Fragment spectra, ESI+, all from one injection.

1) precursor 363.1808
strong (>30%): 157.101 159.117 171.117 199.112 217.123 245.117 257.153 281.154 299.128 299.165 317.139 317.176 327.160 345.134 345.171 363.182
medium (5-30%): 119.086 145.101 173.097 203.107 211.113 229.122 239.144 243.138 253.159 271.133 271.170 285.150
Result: C20H27O6+; most likely C20H26O6 as [M+H]+. No structure assigned. Eluted at 5.8 min.
Peaks: 119.086 C9H11+; 145.101 C11H13+; 157.101 C12H13+; 159.117 C12H15+; 171.117 C13H15+; 173.097 C12H13O+; 199.112 C14H15O+; 203.107 C13H15O2+; 211.113 C15H15O+; 217.123 C14H17O2+; 229.122 C15H17O2+; 239.144 C17H19O+; 243.138 C16H19O2+; 245.117 C15H17O3+; 253.159 C18H21O+; 257.153 C17H21O2+; 271.133 C17H19O3+ loss of C3H8O3; 271.170 C18H23O2+ loss of C2H4O4; 281.154 C19H21O2+ loss of CH6O4; 285.150 C18H21O3+ loss of C2H6O3; 299.128 C18H19O4+ loss of C2H8O2; 299.165 C19H23O3+ loss of CH2O2 + H2O; 317.139 C18H21O5+ loss of C2H6O; 317.176 C19H25O4+ loss of CH2O2; 327.160 C20H23O4+ loss of 2 H2O; 345.171 C20H25O5+ loss of H2O; 363.182 precursor

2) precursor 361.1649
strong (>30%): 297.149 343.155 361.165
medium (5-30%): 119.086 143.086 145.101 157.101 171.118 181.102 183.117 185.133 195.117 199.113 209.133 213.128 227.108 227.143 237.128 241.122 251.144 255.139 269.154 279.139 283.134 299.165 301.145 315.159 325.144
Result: The ion is C20H25O6+. Eluted at 5.8 min.
Peaks: 119.086 C9H11+; 143.086 C11H11+; 145.101 C11H13+; 157.101 C12H13+; 171.118 C13H15+; 181.102 C14H13+; 183.117 C14H15+; 185.133 C14H17+; 195.117 C15H15+; 199.113 C14H15O+; 209.133 C16H17+; 213.128 C15H17O+; 227.108 C15H15O2+; 227.143 C16H19O+; 237.128 C17H17O+; 241.122 C16H17O2+; 251.144 C18H19O+; 255.139 C17H19O2+; 269.154 C18H21O2+ loss of C2H4O4; 279.139 C19H19O2+ loss of CH6O4; 283.134 C18H19O3+ loss of C2H6O3; 297.149 C19H21O3+ loss of CH2O2 + H2O; 299.165 C19H23O3+ loss of CH2O3; 301.145 C18H21O4+ loss of C2H4O2; 315.159 C19H23O4+ loss of CH2O2; 325.144 C20H21O4+ loss of 2 H2O; 343.155 C20H23O5+ loss of H2O; 361.165 precursor

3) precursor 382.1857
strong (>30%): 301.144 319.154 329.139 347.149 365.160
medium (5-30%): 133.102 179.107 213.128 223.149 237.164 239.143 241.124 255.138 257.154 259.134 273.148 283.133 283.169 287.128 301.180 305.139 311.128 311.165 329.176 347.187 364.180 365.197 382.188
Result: C19H28NO7+; most likely C19H24O7 as [M+NH4]+. No structure assigned. Eluted at 5.8 min.
Peaks: 133.102 C10H13+; 179.107 C11H15O2+; 213.128 C15H17O+; 223.149 C17H19+; 237.164 C18H21+; 239.143 C17H19O+; 241.124 C16H17O2+; 255.138 C17H19O2+; 257.154 C17H21O2+; 259.134 C16H19O3+; 273.148 C17H21O3+; 283.133 C18H19O3+ loss of CH9NO4; 287.128 C17H19O4+ loss of C2H9NO3; 301.144 C18H21O4+ loss of CH7NO3; 305.139 C17H21O5+ loss of C2H7NO2; 311.128 C19H19O4+ loss of H9NO3; 319.154 C18H23O5+ loss of CH5NO2; 329.139 C19H21O5+ loss of 2 H2O + NH3; 347.149 C19H23O6+ loss of H2O + NH3; 365.160 C19H25O7+ loss of NH3; 382.188 precursor

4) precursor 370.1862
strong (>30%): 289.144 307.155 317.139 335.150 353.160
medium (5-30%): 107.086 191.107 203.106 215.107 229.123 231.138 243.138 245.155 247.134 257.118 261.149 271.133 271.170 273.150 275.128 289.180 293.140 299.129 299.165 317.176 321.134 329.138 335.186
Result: C18H28NO7+; most likely C18H24O7 as [M+NH4]+. No structure assigned. Eluted at 5.8 min.
Peaks: 107.086 C8H11+; 191.107 C12H15O2+; 203.106 C13H15O2+; 229.123 C15H17O2+; 231.138 C15H19O2+; 243.138 C16H19O2+; 245.155 C16H21O2+; 247.134 C15H19O3+; 257.118 C16H17O3+; 261.149 C16H21O3+; 271.133 C17H19O3+ loss of CH9NO4; 273.150 C17H21O3+ loss of CH7NO4; 275.128 C16H19O4+ loss of C2H9NO3; 289.144 C17H21O4+ loss of CH7NO3; 293.140 C16H21O5+ loss of C2H7NO2; 299.129 C18H19O4+ loss of H9NO3; 307.155 C17H23O5+ loss of CH5NO2; 317.139 C18H21O5+ loss of 2 H2O + NH3; 321.134 C17H21O6+ loss of CH7NO; 335.150 C18H23O6+ loss of H2O + NH3; 353.160 C18H25O7+ loss of NH3

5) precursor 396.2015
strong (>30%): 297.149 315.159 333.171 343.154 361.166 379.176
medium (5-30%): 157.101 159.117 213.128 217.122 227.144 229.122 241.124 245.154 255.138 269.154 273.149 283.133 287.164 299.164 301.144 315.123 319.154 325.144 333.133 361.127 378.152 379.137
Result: C20H30NO7+; most likely C20H26O7 as [M+NH4]+. No structure assigned. Eluted at 5.8 min.
Peaks: 157.101 C12H13+; 159.117 C12H15+; 213.128 C15H17O+; 217.122 C14H17O2+; 227.144 C16H19O+; 229.122 C15H17O2+; 245.154 C16H21O2+; 255.138 C17H19O2+; 269.154 C18H21O2+; 273.149 C17H21O3+; 283.133 C18H19O3+; 287.164 C18H23O3+; 297.149 C19H21O3+ loss of CH9NO4; 299.164 C19H23O3+ loss of CH7NO4; 301.144 C18H21O4+ loss of C2H9NO3; 315.123 C18H19O5+ loss of C2H11NO2; 315.159 C19H23O4+ loss of CH7NO3; 319.154 C18H23O5+ loss of C2H7NO2; 325.144 C20H21O4+ loss of H9NO3; 333.133 C18H21O6+ loss of C2H9NO; 333.171 C19H25O5+ loss of CH5NO2; 343.154 C20H23O5+ loss of 2 H2O + NH3; 361.166 C20H25O6+ loss of H2O + NH3; 379.176 C20H27O7+ loss of NH3

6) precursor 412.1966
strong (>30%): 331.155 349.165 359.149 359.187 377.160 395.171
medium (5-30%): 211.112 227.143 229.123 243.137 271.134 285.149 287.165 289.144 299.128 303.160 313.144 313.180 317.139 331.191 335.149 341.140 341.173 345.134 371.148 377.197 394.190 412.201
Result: C20H30NO8+; most likely C20H26O8 as [M+NH4]+. No structure assigned. Eluted at 5.8 min.
Peaks: 211.112 C15H15O+; 227.143 C16H19O+; 229.123 C15H17O2+; 243.137 C16H19O2+; 271.134 C17H19O3+; 285.149 C18H21O3+; 287.165 C18H23O3+; 289.144 C17H21O4+; 299.128 C18H19O4+; 303.160 C18H23O4+; 313.144 C19H21O4+ loss of CH9NO4; 317.139 C18H21O5+ loss of C2H9NO3; 331.155 C19H23O5+ loss of CH7NO3; 335.149 C18H23O6+ loss of C2H7NO2; 341.140 C20H21O5+ loss of H9NO3; 345.134 C19H21O6+ loss of CH9NO2; 349.165 C19H25O6+ loss of CH5NO2; 359.149 C20H23O6+ loss of 2 H2O + NH3; 377.160 C20H25O7+ loss of H2O + NH3; 395.171 C20H27O8+ loss of NH3; 412.201 precursor

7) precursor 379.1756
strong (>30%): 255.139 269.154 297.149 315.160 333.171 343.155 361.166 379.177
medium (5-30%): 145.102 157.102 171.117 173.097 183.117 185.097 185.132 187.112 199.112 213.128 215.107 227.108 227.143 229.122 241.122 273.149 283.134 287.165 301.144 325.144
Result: The ion is C20H27O7+. Eluted at 5.8 min.
Peaks: 145.102 C11H13+; 157.102 C12H13+; 171.117 C13H15+; 173.097 C12H13O+; 183.117 C14H15+; 185.097 C13H13O+; 185.132 C14H17+; 187.112 C13H15O+; 199.112 C14H15O+; 213.128 C15H17O+; 215.107 C14H15O2+; 227.108 C15H15O2+; 227.143 C16H19O+; 229.122 C15H17O2+; 241.122 C16H17O2+; 255.139 C17H19O2+; 269.154 C18H21O2+; 273.149 C17H21O3+; 283.134 C18H19O3+ loss of C2H8O4; 287.165 C18H23O3+ loss of C2H4O4; 297.149 C19H21O3+ loss of CH6O4; 301.144 C18H21O4+ loss of C2H6O3; 315.160 C19H23O4+ loss of CH2O2 + H2O; 325.144 C20H21O4+ loss of 3 H2O; 333.171 C19H25O5+ loss of CH2O2; 343.155 C20H23O5+ loss of 2 H2O; 361.166 C20H25O6+ loss of H2O; 379.177 precursor

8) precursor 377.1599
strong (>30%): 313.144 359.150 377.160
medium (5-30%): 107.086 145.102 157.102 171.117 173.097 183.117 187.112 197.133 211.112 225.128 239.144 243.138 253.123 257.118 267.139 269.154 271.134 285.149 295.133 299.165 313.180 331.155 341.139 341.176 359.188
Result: The ion is C20H25O7+. Eluted at 5.8 min.
Peaks: 107.086 C8H11+; 145.102 C11H13+; 157.102 C12H13+; 171.117 C13H15+; 173.097 C12H13O+; 183.117 C14H15+; 187.112 C13H15O+; 197.133 C15H17+; 211.112 C15H15O+; 225.128 C16H17O+; 239.144 C17H19O+; 243.138 C16H19O2+; 253.123 C17H17O2+; 257.118 C16H17O3+; 267.139 C18H19O2+; 269.154 C18H21O2+; 271.134 C17H19O3+; 285.149 C18H21O3+ loss of C2H4O4; 295.133 C19H19O3+ loss of CH6O4; 299.165 C19H23O3+ loss of CH2O4; 313.144 C19H21O4+ loss of CH2O2 + H2O; 331.155 C19H23O5+ loss of CH2O2; 341.139 C20H21O5+ loss of 2 H2O; 359.150 C20H23O6+ loss of H2O; 377.160 precursor

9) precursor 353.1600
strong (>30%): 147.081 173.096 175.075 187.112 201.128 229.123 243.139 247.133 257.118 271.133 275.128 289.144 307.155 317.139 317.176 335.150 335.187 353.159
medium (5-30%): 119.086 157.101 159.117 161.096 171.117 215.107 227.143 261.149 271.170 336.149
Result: The ion is C18H25O7+. Eluted at 5.8 min.
Peaks: 119.086 C9H11+; 147.081 C10H11O+; 157.101 C12H13+; 159.117 C12H15+; 161.096 C11H13O+; 171.117 C13H15+; 173.096 C12H13O+; 175.075 C11H11O2+; 187.112 C13H15O+; 201.128 C14H17O+; 215.107 C14H15O2+; 227.143 C16H19O+; 229.123 C15H17O2+; 243.139 C16H19O2+; 247.133 C15H19O3+; 257.118 C16H17O3+ loss of C2H8O4; 261.149 C16H21O3+ loss of C2H4O4; 271.133 C17H19O3+ loss of CH6O4; 275.128 C16H19O4+ loss of C2H6O3; 289.144 C17H21O4+ loss of CH2O2 + H2O; 307.155 C17H23O5+ loss of CH2O2; 317.139 C18H21O5+ loss of 2 H2O; 335.150 C18H23O6+ loss of H2O; 353.159 precursor

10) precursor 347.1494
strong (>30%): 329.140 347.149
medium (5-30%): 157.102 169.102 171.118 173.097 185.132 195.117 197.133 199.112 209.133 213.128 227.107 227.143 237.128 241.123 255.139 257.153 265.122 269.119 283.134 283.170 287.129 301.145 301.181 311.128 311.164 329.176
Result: The ion is C19H23O6+. Eluted at 5.8 min.
Peaks: 157.102 C12H13+; 169.102 C13H13+; 171.118 C13H15+; 173.097 C12H13O+; 185.132 C14H17+; 195.117 C15H15+; 197.133 C15H17+; 199.112 C14H15O+; 209.133 C16H17+; 213.128 C15H17O+; 227.107 C15H15O2+; 227.143 C16H19O+; 237.128 C17H17O+; 241.123 C16H17O2+; 255.139 C17H19O2+ loss of C2H4O4; 257.153 C17H21O2+ loss of C2H2O4; 265.122 C18H17O2+ loss of CH6O4; 283.134 C18H19O3+ loss of CH2O2 + H2O; 301.145 C18H21O4+ loss of CH2O2; 311.128 C19H19O4+ loss of 2 H2O; 329.140 C19H21O5+ loss of H2O; 347.149 precursor

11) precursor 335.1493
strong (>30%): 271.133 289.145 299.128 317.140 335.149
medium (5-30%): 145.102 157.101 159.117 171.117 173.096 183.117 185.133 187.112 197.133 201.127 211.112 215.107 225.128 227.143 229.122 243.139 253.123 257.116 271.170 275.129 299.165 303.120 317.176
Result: The ion is C18H23O6+. Eluted at 5.8 min.
Peaks: 145.102 C11H13+; 157.101 C12H13+; 159.117 C12H15+; 171.117 C13H15+; 173.096 C12H13O+; 183.117 C14H15+; 185.133 C14H17+; 187.112 C13H15O+; 197.133 C15H17+; 201.127 C14H17O+; 211.112 C15H15O+; 215.107 C14H15O2+; 225.128 C16H17O+; 227.143 C16H19O+; 229.122 C15H17O2+; 243.139 C16H19O2+ loss of C2H4O4; 253.123 C17H17O2+ loss of CH6O4; 271.133 C17H19O3+ loss of CH2O2 + H2O; 275.129 C16H19O4+ loss of C2H4O2; 289.145 C17H21O4+ loss of CH2O2; 299.128 C18H19O4+ loss of 2 H2O; 317.140 C18H21O5+ loss of H2O; 335.149 precursor

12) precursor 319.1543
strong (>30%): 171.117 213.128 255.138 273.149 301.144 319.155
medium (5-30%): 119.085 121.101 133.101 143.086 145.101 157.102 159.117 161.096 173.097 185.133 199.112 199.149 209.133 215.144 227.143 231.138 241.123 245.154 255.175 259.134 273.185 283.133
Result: The ion is C18H23O5+. Eluted at 5.9 min.
Peaks: 119.085 C9H11+; 121.101 C9H13+; 133.101 C10H13+; 143.086 C11H11+; 145.101 C11H13+; 157.102 C12H13+; 159.117 C12H15+; 161.096 C11H13O+; 171.117 C13H15+; 173.097 C12H13O+; 185.133 C14H17+; 199.112 C14H15O+; 199.149 C15H19+; 209.133 C16H17+; 213.128 C15H17O+; 215.144 C15H19O+; 227.143 C16H19O+ loss of C2H4O4; 231.138 C15H19O2+ loss of C3H4O3; 241.123 C16H17O2+ loss of C2H6O3; 245.154 C16H21O2+ loss of C2H2O3; 255.138 C17H19O2+ loss of CH2O2 + H2O; 259.134 C16H19O3+ loss of C2H4O2; 273.149 C17H21O3+ loss of CH2O2; 283.133 C18H19O3+ loss of 2 H2O; 301.144 C18H21O4+ loss of H2O; 319.155 precursor

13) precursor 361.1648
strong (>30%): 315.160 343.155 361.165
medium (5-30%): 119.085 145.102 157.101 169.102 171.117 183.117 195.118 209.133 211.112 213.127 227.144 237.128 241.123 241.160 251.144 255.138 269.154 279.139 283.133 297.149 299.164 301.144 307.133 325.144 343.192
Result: The ion is C20H25O6+. Eluted at 5.9 min.
Peaks: 119.085 C9H11+; 145.102 C11H13+; 157.101 C12H13+; 169.102 C13H13+; 171.117 C13H15+; 183.117 C14H15+; 195.118 C15H15+; 209.133 C16H17+; 211.112 C15H15O+; 213.127 C15H17O+; 227.144 C16H19O+; 237.128 C17H17O+; 241.123 C16H17O2+; 251.144 C18H19O+; 255.138 C17H19O2+; 269.154 C18H21O2+ loss of C2H4O4; 279.139 C19H19O2+ loss of CH6O4; 283.133 C18H19O3+ loss of C2H6O3; 297.149 C19H21O3+ loss of CH2O2 + H2O; 299.164 C19H23O3+ loss of CH2O3; 301.144 C18H21O4+ loss of C2H4O2; 307.133 C20H19O3+ loss of 3 H2O; 315.160 C19H23O4+ loss of CH2O2; 325.144 C20H21O4+ loss of 2 H2O; 343.155 C20H23O5+ loss of H2O; 361.165 precursor

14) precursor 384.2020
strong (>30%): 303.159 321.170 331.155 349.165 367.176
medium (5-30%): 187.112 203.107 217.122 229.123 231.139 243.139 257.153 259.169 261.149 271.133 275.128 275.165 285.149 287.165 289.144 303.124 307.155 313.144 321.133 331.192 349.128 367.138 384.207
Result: C19H30NO7+; most likely C19H26O7 as [M+NH4]+. No structure assigned. Eluted at 5.9 min.
Peaks: 187.112 C13H15O+; 203.107 C13H15O2+; 217.122 C14H17O2+; 231.139 C15H19O2+; 243.139 C16H19O2+; 257.153 C17H21O2+; 259.169 C17H23O2+; 261.149 C16H21O3+; 271.133 C17H19O3+; 275.128 C16H19O4+; 275.165 C17H23O3+; 285.149 C18H21O3+ loss of CH9NO4; 287.165 C18H23O3+ loss of CH7NO4; 289.144 C17H21O4+ loss of C2H9NO3; 303.124 C17H19O5+ loss of C2H11NO2; 303.159 C18H23O4+ loss of CH7NO3; 307.155 C17H23O5+ loss of C2H7NO2; 313.144 C19H21O4+ loss of H9NO3; 321.133 C17H21O6+ loss of C2H9NO; 321.170 C18H25O5+ loss of CH5NO2; 331.155 C19H23O5+ loss of 2 H2O + NH3; 349.165 C19H25O6+ loss of H2O + NH3; 367.176 C19H27O7+ loss of NH3

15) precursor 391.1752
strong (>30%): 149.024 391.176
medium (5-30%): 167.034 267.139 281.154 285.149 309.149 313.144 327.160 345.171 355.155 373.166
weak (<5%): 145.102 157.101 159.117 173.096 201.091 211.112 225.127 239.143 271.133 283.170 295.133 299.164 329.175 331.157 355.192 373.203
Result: The ion is C21H27O7+. Eluted at 5.9 min.
Peaks: 145.102 C11H13+; 149.024 C8H5O3+; 157.101 C12H13+; 167.034 C8H7O4+; 173.096 C12H13O+; 225.127 C16H17O+; 267.139 C18H19O2+; 281.154 C19H21O2+; 285.149 C18H21O3+; 299.164 C19H23O3+ loss of C2H4O4; 309.149 C20H21O3+ loss of CH6O4; 313.144 C19H21O4+ loss of C2H6O3; 327.160 C20H23O4+ loss of CH2O2 + H2O; 329.175 C20H25O4+ loss of CH2O3; 345.171 C20H25O5+ loss of CH2O2; 355.155 C21H23O5+ loss of 2 H2O; 373.166 C21H25O6+ loss of H2O; 391.176 precursor

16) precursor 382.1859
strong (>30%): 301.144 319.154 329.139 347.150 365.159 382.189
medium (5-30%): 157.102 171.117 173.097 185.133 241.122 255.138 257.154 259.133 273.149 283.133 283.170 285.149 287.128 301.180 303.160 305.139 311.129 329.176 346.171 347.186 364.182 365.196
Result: The ion is C19H28NO7+. Eluted at 5.9 min.
Peaks: 157.102 C12H13+; 171.117 C13H15+; 173.097 C12H13O+; 185.133 C14H17+; 241.122 C16H17O2+; 255.138 C17H19O2+; 257.154 C17H21O2+; 259.133 C16H19O3+; 273.149 C17H21O3+; 283.133 C18H19O3+ loss of CH9NO4; 285.149 C18H21O3+ loss of CH7NO4; 287.128 C17H19O4+ loss of C2H9NO3; 301.144 C18H21O4+ loss of CH7NO3; 303.160 C18H23O4+ loss of CH5NO3; 305.139 C17H21O5+ loss of C2H7NO2; 311.129 C19H19O4+ loss of H9NO3; 319.154 C18H23O5+ loss of CH5NO2; 329.139 C19H21O5+ loss of 2 H2O + NH3; 347.150 C19H23O6+ loss of H2O + NH3; 365.159 C19H25O7+ loss of NH3; 382.189 precursor

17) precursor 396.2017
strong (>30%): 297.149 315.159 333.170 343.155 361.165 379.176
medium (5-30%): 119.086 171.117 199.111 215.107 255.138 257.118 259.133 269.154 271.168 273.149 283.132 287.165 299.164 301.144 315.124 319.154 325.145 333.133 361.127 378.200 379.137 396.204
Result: C20H30NO7+; most likely C20H26O7 as [M+NH4]+. No structure assigned. Eluted at 5.9 min.
Peaks: 119.086 C9H11+; 171.117 C13H15+; 199.111 C14H15O+; 215.107 C14H15O2+; 255.138 C17H19O2+; 259.133 C16H19O3+; 269.154 C18H21O2+; 273.149 C17H21O3+; 283.132 C18H19O3+; 287.165 C18H23O3+; 297.149 C19H21O3+ loss of CH9NO4; 299.164 C19H23O3+ loss of CH7NO4; 301.144 C18H21O4+ loss of C2H9NO3; 315.124 C18H19O5+ loss of C2H11NO2; 315.159 C19H23O4+ loss of CH7NO3; 319.154 C18H23O5+ loss of C2H7NO2; 333.133 C18H21O6+ loss of C2H9NO; 333.170 C19H25O5+ loss of CH5NO2; 343.155 C20H23O5+ loss of 2 H2O + NH3; 361.165 C20H25O6+ loss of H2O + NH3; 379.176 C20H27O7+ loss of NH3; 396.204 precursor

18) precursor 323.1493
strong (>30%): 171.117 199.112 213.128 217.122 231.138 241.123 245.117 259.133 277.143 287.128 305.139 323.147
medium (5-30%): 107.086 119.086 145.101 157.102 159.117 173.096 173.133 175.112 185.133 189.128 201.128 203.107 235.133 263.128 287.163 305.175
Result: Level 3: related to the [M+H]+ ion of 14-Hydroxy-Parthenolide, C=C1C(=O)OC2C1CCC(CO)=CCCC1(C)OC21, with +C2H2O2 (+58.0055 Da). 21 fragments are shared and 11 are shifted. Likely C17H22O6, observed as [M+H]+. The formula is firmer than the structure. Eluted at 5.9 min.
Peaks: 107.086 C8H11+; 119.086 C9H11+; 145.101 C11H13+; 157.102 C12H13+; 159.117 C12H15+; 171.117 C13H15+; 173.096 C12H13O+; 173.133 C13H17+; 175.112 C12H15O+; 189.128 C13H17O+; 199.112 C14H15O+; 201.128 C14H17O+; 203.107 C13H15O2+; 217.122 C14H17O2+; 231.138 C15H19O2+ loss of C2H4O4; 235.133 C14H19O3+ loss of C3H4O3; 241.123 C16H17O2+ loss of CH6O4; 245.117 C15H17O3+ loss of C2H6O3; 259.133 C16H19O3+ loss of CH2O2 + H2O; 263.128 C15H19O4+ loss of C2H4O2; 277.143 C16H21O4+ loss of CH2O2; 287.128 C17H19O4+ loss of 2 H2O; 305.139 C17H21O5+ loss of H2O; 323.147 precursor

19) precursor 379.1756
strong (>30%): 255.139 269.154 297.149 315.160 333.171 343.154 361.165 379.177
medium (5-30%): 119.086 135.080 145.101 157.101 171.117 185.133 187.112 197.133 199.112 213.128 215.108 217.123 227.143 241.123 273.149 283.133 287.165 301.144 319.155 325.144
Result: The ion is C20H27O7+. Eluted at 5.9 min.
Peaks: 119.086 C9H11+; 135.080 C9H11O+; 145.101 C11H13+; 157.101 C12H13+; 171.117 C13H15+; 185.133 C14H17+; 187.112 C13H15O+; 197.133 C15H17+; 199.112 C14H15O+; 213.128 C15H17O+; 215.108 C14H15O2+; 217.123 C14H17O2+; 227.143 C16H19O+; 241.123 C16H17O2+; 255.139 C17H19O2+; 269.154 C18H21O2+; 273.149 C17H21O3+; 283.133 C18H19O3+ loss of C2H8O4; 287.165 C18H23O3+ loss of C2H4O4; 297.149 C19H21O3+ loss of CH6O4; 301.144 C18H21O4+ loss of C2H6O3; 315.160 C19H23O4+ loss of CH2O2 + H2O; 319.155 C18H23O5+ loss of C2H4O2; 325.144 C20H21O4+ loss of 3 H2O; 333.171 C19H25O5+ loss of CH2O2; 343.154 C20H23O5+ loss of 2 H2O; 361.165 C20H25O6+ loss of H2O; 379.177 precursor

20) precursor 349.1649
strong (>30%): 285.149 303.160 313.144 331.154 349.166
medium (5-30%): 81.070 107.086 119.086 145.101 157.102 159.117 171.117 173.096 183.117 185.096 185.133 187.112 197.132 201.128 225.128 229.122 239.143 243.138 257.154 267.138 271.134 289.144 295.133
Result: The ion is C19H25O6+. Eluted at 5.9 min.
Peaks: 81.070 C6H9+; 107.086 C8H11+; 119.086 C9H11+; 145.101 C11H13+; 157.102 C12H13+; 159.117 C12H15+; 171.117 C13H15+; 173.096 C12H13O+; 183.117 C14H15+; 185.096 C13H13O+; 185.133 C14H17+; 187.112 C13H15O+; 197.132 C15H17+; 201.128 C14H17O+; 225.128 C16H17O+; 229.122 C15H17O2+; 239.143 C17H19O+; 243.138 C16H19O2+; 257.154 C17H21O2+ loss of C2H4O4; 267.138 C18H19O2+ loss of CH6O4; 271.134 C17H19O3+ loss of C2H6O3; 285.149 C18H21O3+ loss of CH2O2 + H2O; 289.144 C17H21O4+ loss of C2H4O2; 295.133 C19H19O3+ loss of 3 H2O; 303.160 C18H23O4+ loss of CH2O2; 313.144 C19H21O4+ loss of 2 H2O; 331.154 C19H23O5+ loss of H2O; 349.166 precursor

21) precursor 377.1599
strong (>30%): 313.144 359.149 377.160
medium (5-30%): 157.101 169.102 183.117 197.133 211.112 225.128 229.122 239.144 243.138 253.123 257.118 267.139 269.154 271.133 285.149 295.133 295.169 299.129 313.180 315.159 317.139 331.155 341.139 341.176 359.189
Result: The ion is C20H25O7+. Eluted at 5.9 min.
Peaks: 157.101 C12H13+; 169.102 C13H13+; 183.117 C14H15+; 197.133 C15H17+; 211.112 C15H15O+; 225.128 C16H17O+; 229.122 C15H17O2+; 239.144 C17H19O+; 243.138 C16H19O2+; 253.123 C17H17O2+; 257.118 C16H17O3+; 267.139 C18H19O2+; 269.154 C18H21O2+; 271.133 C17H19O3+; 285.149 C18H21O3+ loss of C2H4O4; 295.133 C19H19O3+ loss of CH6O4; 299.129 C18H19O4+ loss of C2H6O3; 313.144 C19H21O4+ loss of CH2O2 + H2O; 315.159 C19H23O4+ loss of CH2O3; 317.139 C18H21O5+ loss of C2H4O2; 331.155 C19H23O5+ loss of CH2O2; 341.139 C20H21O5+ loss of 2 H2O; 359.149 C20H23O6+ loss of H2O; 377.160 precursor

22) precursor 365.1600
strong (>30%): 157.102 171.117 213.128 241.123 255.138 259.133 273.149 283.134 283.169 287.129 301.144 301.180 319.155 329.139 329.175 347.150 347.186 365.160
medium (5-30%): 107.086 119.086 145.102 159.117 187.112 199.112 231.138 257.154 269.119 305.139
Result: The ion is C19H25O7+. Eluted at 5.9 min.
Peaks: 107.086 C8H11+; 119.086 C9H11+; 145.102 C11H13+; 157.102 C12H13+; 159.117 C12H15+; 171.117 C13H15+; 187.112 C13H15O+; 199.112 C14H15O+; 213.128 C15H17O+; 231.138 C15H19O2+; 241.123 C16H17O2+; 255.138 C17H19O2+; 257.154 C17H21O2+; 259.133 C16H19O3+; 273.149 C17H21O3+ loss of C2H4O4; 283.134 C18H19O3+ loss of CH6O4; 287.129 C17H19O4+ loss of C2H6O3; 301.144 C18H21O4+ loss of CH2O2 + H2O; 305.139 C17H21O5+ loss of C2H4O2; 319.155 C18H23O5+ loss of CH2O2; 329.139 C19H21O5+ loss of 2 H2O; 347.150 C19H23O6+ loss of H2O; 365.160 precursor

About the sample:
Source given for the study: environmental samples
Acquired on: Q Exactive
This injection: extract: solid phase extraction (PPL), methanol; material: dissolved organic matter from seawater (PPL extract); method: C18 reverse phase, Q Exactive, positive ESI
Study: Lab ETNP 2017 and 2018
Tags: DOM, marine metabolomes
